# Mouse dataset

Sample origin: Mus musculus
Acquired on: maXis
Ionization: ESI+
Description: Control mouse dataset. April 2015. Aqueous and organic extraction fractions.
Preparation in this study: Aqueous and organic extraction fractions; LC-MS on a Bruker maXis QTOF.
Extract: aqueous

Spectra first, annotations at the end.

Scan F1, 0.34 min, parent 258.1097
98.9837 19 H4O4P+
101.0037 3
104.1076 72 C5H14NO+
105.1109 3
111.0612 2
118.0873 3
120.8334 3
123.0544 5
124.0596 3
124.9999 100 C2H6O4P+
126.0270 4
126.0717 2
127.0052 3
129.0251 3
129.0974 4
130.0895 5
132.0774 5
132.1026 5 C6H14NO2+
134.0473 3
137.0471 9
139.9796 3
142.0997 3
142.1258 2
144.1033 5
152.0815 3
157.0722 3
166.0625 19 C5H13NO3P+ (loss of C3H8O3)
172.0471 3
181.0293 3
184.0723 79 C5H15NO4P+ (loss of C3H6O2)
185.0740 7
186.0752 5
211.0348 2
213.0315 2
223.1234 3
258.1093 7 precursor
Scan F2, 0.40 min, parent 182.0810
55.9549 3
77.0675 4
91.0547 46 C7H7+ (loss of C2H5NO3)
91.9513 4
92.0566 13
93.0596 5
94.0240 3
95.0486 42 C6H7O+ (loss of C3H5NO2)
96.0529 9
97.0762 3
98.9849 21
103.0535 4 C8H7+ (loss of CH5NO3)
107.0496 30 C7H7O+ (loss of C2H5NO2)
108.0789 7
109.0640 10 C7H9O+ (loss of C2H3NO2)
110.9751 6
117.0565 8
118.0652 8
119.0490 78 C8H7O+ (loss of CH5NO2)
120.0522 10
120.0863 3
121.0675 3
123.0433 40 C7H7O2+ (loss of C2H5NO)
124.0478 5
124.9972 17
129.0115 4
134.0610 5
135.0683 4
136.0752 100 C8H10NO+ (loss of CH2O2)
137.0771 14
147.0421 19
148.0429 3
150.0576 4
153.0376 4
165.0542 10 C9H9O3+ (loss of NH3)
Scan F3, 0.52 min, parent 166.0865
91.0547 5 C7H7+ benzyl/tropylium
93.0697 4 C7H9+ (piece *Cc1ccccc1)
102.0465 4
103.0552 92 C8H7+ (loss of CH5NO2)
104.0579 8
107.0489 2 C7H7O+ (loss of C2H5NO)
118.0654 3 C8H8N+ (loss of CH4O2)
119.0720 4
120.0817 100 C8H10N+ phenylalanine immonium
121.0840 10
Scan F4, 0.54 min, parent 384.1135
112.0891 3
116.0692 2
120.0811 5
129.1021 5
130.0828 2
132.1012 5
136.0607 14
140.0819 2
148.0618 5 C6H6N5+
156.0778 2
158.0918 2
159.0011 2
162.0770 22
166.0852 3
173.0868 2
173.1282 3
175.1172 2
178.0504 2
182.0819 3
188.0560 15
189.0552 4
192.0517 15 C7H6N5O2+
203.0535 4
206.0672 12 C8H8N5O2+
216.0462 7 C3H10N3O8+
217.0704 2
217.1407 3
234.0620 18
235.1064 3
252.0720 100 C9H10N5O4+
253.0730 12
253.1178 3
254.0794 4
255.1484 3
312.1557 2
384.1173 4 precursor
Scan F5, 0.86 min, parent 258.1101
93.0434 5
98.9846 24 H4O4P+
103.0536 8 C8H7+
104.1073 39 C5H14NO+
110.0710 17
112.0844 5
119.0514 6
120.0803 23 C8H10N+
124.9992 100 C2H6O4P+
126.0016 4
129.0997 9
130.0896 5
134.0603 4
136.0728 8
143.0080 4
147.1140 5
152.0693 4
154.1033 7
159.0992 4
163.9700 8
166.0647 17
167.0853 4
175.1202 8
178.1329 11
181.9776 3
183.1575 3
184.0732 59 C5H15NO4P+ (loss of C3H6O2)
185.0747 4
197.1294 5
202.1107 3
208.1105 4
223.1545 7
224.1601 5
242.1424 4
255.1467 7
258.1073 9 precursor
Scan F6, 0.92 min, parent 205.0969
91.0546 3 C7H7+
103.0545 2
115.0542 30 C9H7+ (loss of C2H6N2O2)
116.0557 5
117.0581 23 C8H7N+•
118.0655 100 C8H8N+ (piece *c1c[nH]c2ccccc12)
119.0683 8
120.0794 2
127.0544 3 C10H7+ (loss of CH6N2O2)
130.0652 23 C9H8N+ indolylmethyl (quinolinium)
131.0693 3
132.0807 28 C9H10N+ (piece *Cc1c[nH]c2ccccc12)
133.0848 3
140.0493 2
142.0654 24 C10H8N+ (loss of CH5NO2)
143.0726 53 C10H9N+•
144.0803 47 C10H10N+ (loss of CH3NO2)
145.0822 6
146.0602 94 C9H8NO+ (loss of C2H5NO)
147.0627 9
155.0589 2
159.0912 13 C10H11N2+ tryptophan immonium
160.0768 3
170.0596 22 C11H8NO+ (loss of H2O + NH3)
171.0602 3
188.0697 17 C11H10NO2+ (loss of NH3)
189.0716 4
Scan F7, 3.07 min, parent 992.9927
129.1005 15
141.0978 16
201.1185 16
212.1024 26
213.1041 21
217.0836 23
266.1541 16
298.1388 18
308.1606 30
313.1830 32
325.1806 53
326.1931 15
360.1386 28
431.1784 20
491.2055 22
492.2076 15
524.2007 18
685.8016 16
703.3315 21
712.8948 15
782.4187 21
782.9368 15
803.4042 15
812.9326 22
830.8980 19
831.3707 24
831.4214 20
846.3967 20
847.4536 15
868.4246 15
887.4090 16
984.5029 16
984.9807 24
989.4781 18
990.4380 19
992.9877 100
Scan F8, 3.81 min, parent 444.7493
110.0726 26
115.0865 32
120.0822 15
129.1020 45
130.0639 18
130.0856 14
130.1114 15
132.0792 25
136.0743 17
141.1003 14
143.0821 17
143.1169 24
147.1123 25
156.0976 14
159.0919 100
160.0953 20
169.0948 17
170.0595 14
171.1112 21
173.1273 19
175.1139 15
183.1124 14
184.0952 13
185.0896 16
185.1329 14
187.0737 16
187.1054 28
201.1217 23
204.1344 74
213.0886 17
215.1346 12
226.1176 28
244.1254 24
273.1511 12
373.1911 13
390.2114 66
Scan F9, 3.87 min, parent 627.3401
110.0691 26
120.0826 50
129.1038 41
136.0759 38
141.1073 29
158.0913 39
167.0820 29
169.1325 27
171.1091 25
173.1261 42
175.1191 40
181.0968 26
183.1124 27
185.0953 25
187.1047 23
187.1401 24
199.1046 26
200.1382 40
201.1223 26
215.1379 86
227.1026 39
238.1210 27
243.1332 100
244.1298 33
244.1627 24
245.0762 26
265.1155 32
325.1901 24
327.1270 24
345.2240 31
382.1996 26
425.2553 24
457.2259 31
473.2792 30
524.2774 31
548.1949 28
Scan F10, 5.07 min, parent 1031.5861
126.0221 10 C2H8NO3S+
337.2511 7
338.2567 3
355.2619 7 C24H35O2+
462.2666 29
463.2693 9
464.2701 3
480.2773 100
481.2798 30
482.2792 7
498.2877 13
499.2906 4
516.2979 4
1031.5913 4 precursor
Scan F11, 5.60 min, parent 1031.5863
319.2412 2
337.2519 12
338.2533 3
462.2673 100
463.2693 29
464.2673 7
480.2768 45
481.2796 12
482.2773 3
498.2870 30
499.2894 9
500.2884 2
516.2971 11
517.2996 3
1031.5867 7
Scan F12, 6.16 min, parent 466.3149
133.0997 8 C10H13+
145.1010 8 C11H13+
157.1002 9 C12H13+
158.0798 22 C7H12NO3+
159.1165 10 C12H15+
161.1325 9 C12H17+
173.1330 7
175.1104 9
183.1180 7 C14H15+
185.1317 9 C14H17+
187.1456 8
199.1471 14 C15H19+
201.1636 9 C15H21+
209.1323 28 C16H17+
211.1471 15 C16H19+
213.1637 28 C16H21+
215.1773 10
225.1644 14 C17H21+
227.1425 28 C16H19O+
227.1805 19 C17H23+
228.1491 7
229.1583 13 C16H21O+
241.1960 11 C18H25+
243.1739 9
255.1735 8 C18H23O+
293.2291 7
295.2032 9
295.2414 7
296.2430 7
319.2398 39 C24H31+
320.2448 9
337.2512 90 C24H33O+
338.2534 17
412.2825 100 C26H38NO3+ (loss of 3 H2O)
413.2872 24
430.2942 10 C26H40NO4+ (loss of 2 H2O)
Scan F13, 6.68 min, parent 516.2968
119.0851 11
126.0228 26 C2H8NO3S+
145.0965 10
149.1249 9
157.1012 11 C12H13+
159.1112 15
162.1408 12
171.1169 9 C13H15+
174.9883 10
185.1335 14 C14H17+
199.1478 16 C15H19+
208.0634 32 C7H14NO4S+
209.1309 11 C16H17+
213.1639 29 C16H21+
223.1456 10
225.1597 12
227.1422 29 C16H19O+
227.1817 9 C14H27S+
228.1434 21
229.1578 11 C16H21O+
241.1961 9 C18H25+
243.1736 14 C17H23O+
295.2002 10
295.2424 9
309.2699 10
319.2415 36 C24H31+
320.2459 19
337.2510 67 C24H33O+
338.2578 26 C24H34O+•
339.2569 11
462.2662 100 C26H40NO4S+ (loss of 3 H2O)
463.2606 24
464.2704 18
465.2700 9
480.2856 12
506.2132 10
Scan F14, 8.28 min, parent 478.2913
95.0841 12
104.1059 5 C5H14NO+
109.1018 5 C8H13+
119.0851 6 C9H11+
123.1163 8 C9H15+
131.0016 5
142.0759 4
147.1140 8
163.1425 5
175.1432 5
177.0215 4
181.1631 4
184.0713 14 C9H12O4+•
188.9217 4
196.9855 4
199.0720 4 C6H16O5P+
215.9929 4
233.9599 4
235.0968 4
245.2249 5 C18H29+
251.9429 4
261.0876 4 C11H18O5P+
263.2412 6
264.9489 4
297.0248 4
300.0716 4
306.2703 5
307.2879 11
337.2713 100 C21H37O3+
338.2766 23
340.9214 4
358.1024 4
366.1122 4
370.0948 4
392.9873 5
417.1790 4
Scan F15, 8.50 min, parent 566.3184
95.0844 3
104.1061 17 C5H14NO+
125.0008 5
136.9258 3
146.9820 14 C2H5NaO4P+
159.1224 3
163.0137 3
166.0593 3
176.9921 3
184.0728 100
185.0753 6
190.9430 3
216.9913 3
234.1851 3
240.1062 4
246.0467 4
258.1083 5
275.0886 3
286.9957 2
294.6763 3
315.1566 4
337.2563 2
357.0559 3
361.2792 5
380.1394 3
417.0829 3
440.4554 2
455.1947 2
492.2373 2
499.5010 3
503.1770 2
507.2448 37 C25H41NaO7P+ (loss of C3H9N)
508.2478 19
509.2561 5
550.3282 7
566.3183 6 precursor
Scan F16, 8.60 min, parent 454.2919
100.0379 5 C4H6NO2+
109.1017 5 C8H13+
110.1005 4
113.1372 4
131.0031 7
155.0075 8
200.0786 4
216.0666 4
239.0376 4
240.2515 4
251.0908 4
257.2484 7 C16H33O2+
276.9968 5
282.2771 32 C18H36NO+
283.2787 8
306.0900 4
311.9536 5
312.7133 4
313.2728 100 C19H37O3+
314.0592 5
314.2785 33
315.2831 6
326.8954 5
331.0611 5
332.8403 4
337.2099 5
350.8372 5
353.1148 4
359.2583 8
363.0836 4
369.1363 4
369.2047 4 C16H34O7P+ (loss of C5H11N)
372.1385 4
374.3840 5
384.0925 5
393.2400 6 C19H38O6P+ (loss of C2H7NO)
Scan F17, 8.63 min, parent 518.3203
104.1067 29 C5H14NO+
124.9999 3
146.9807 22 C2H5NaO4P+
162.9445 2
184.0721 49
185.0748 2
258.1057 2
313.2737 24 C19H37O3+
314.2762 8
359.6850 3
415.2216 5 C19H37NaO6P+
459.2474 100 C21H41NaO7P+ (loss of C3H9N)
460.2513 26
461.2530 7
462.2480 2
478.3264 4
479.3348 2
502.3243 3
515.8147 3
518.3180 21 precursor
Scan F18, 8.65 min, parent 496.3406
104.1072 17 C5H14NO+
124.9998 6 C2H6O4P+
184.0739 100 C5H15NO4P+
185.0758 6
258.1086 2
313.2723 4
478.3272 4
496.3390 15 precursor

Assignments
F1 (258.1097): Composition C8H21NO6P+; not identified further. Class: Glycerophospholipids. Estimated probability 1.00.
F2 (182.0810): [M+H]+ of C9H11NO3. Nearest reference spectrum Tyrosine, NC(Cc1ccc(O)cc1)C(=O)O; the fit is partial, so an isomer is as likely. Belongs to Organic acids and derivatives > Carboxylic acids and derivatives.
F3 (166.0865): Putatively Phenylalanine (C9H11NO2, [M+H]+): NC(Cc1ccccc1)C(=O)O. Compound class: Carboxylic acids and derivatives.
F4 (384.1135): Level 3: C14H17N5O8 | [M+H]+ | S-N6-succinyladenosine or isomer | O=C(O)CC(Nc1ncnc2c1ncn2C1OC(CO)C(O)C1O)C(=O)O. (Purine nucleosides)
F5 (258.1101): Composition C8H21NO6P+; not identified further.
F6 (205.0969): [M+H]+, C11H12N2O2, c1ccc2[nH]cc(CC(N)C(=O)O)c2c1, Tryptophan [level 2]. (Organoheterocyclic compounds > Indoles and derivatives)
F7 (992.9927): No confident match or formula.
F8 (444.7493): Unknown.
F9 (627.3401): No annotation.
F10 (1031.5861): Composition C52H91N2O14S2+; not identified further. Class: Steroids and steroid derivatives. Estimated probability 1.00.
Possible structures for C26H45NO7S [2M+H]+ (probability): taurohyocholic acid, CC(CCC(=O)NCCS(=O)(=O)O)C1CCC2C3C(O)C(O)C4CC(O)CCC4(C)C3CCC12C (0.30); other (0.70)
F11 (1031.5863): Composition C52H91N2O14S2+; not identified further. Class: Steroids and steroid derivatives.
F12 (466.3149): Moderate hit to glycocholic acid, C(NC(=O)CCC(C)C1CCC2C3C(O)CC4CC(O)CCC4(C)C3CC(O)C12C)C(=O)O; C26H43NO6 as [M+H]+. The formula is firmer than the structure. Ambiguous: glycohyocholic acid (CC(CCC(=O)NCC(=O)O)C1CCC2C3C(O)C(O)C4CC(O)CCC4(C)C3CCC12C) fits too. Compound class: Steroids and steroid derivatives.
F13 (516.2968): Tentative: Taurocholic acid (C26H45NO7S, [M+H]+), CC(CCC(=O)NCCS(=O)(=O)O)C1CCC2C3C(O)CC4CC(O)CCC4(C)C3CC(O)C12C, or a close isomer. The isomer CC(CCC(=O)NCCS(=O)(=O)O)C1C(O)CC2C3C(O)CC4CC(O)CCC4(C)C3CCC21C fits about as well. Compound class: Lipids and lipid-like molecules / Steroids and steroid derivatives.
F14 (478.2913): Composition C23H45NO7P+; not identified further. Class: Glycerophospholipids.
F15 (566.3184): Composition C28H50NNaO7P+; not identified further. Class: Glycerophospholipids. Estimated probability 1.00.
F16 (454.2919): Level 3: LPE 16:0 | C21H44NO7P | [M+H]+.
F17 (518.3203): Composition C24H50NNaO7P+; not identified further. Class: Glycerophospholipids. Estimated probability 1.00.
F18 (496.3406): LPC 16:0, C24H50NO7P, [M+H]+; lysophosphatidylcholine by its class-specific fragments.
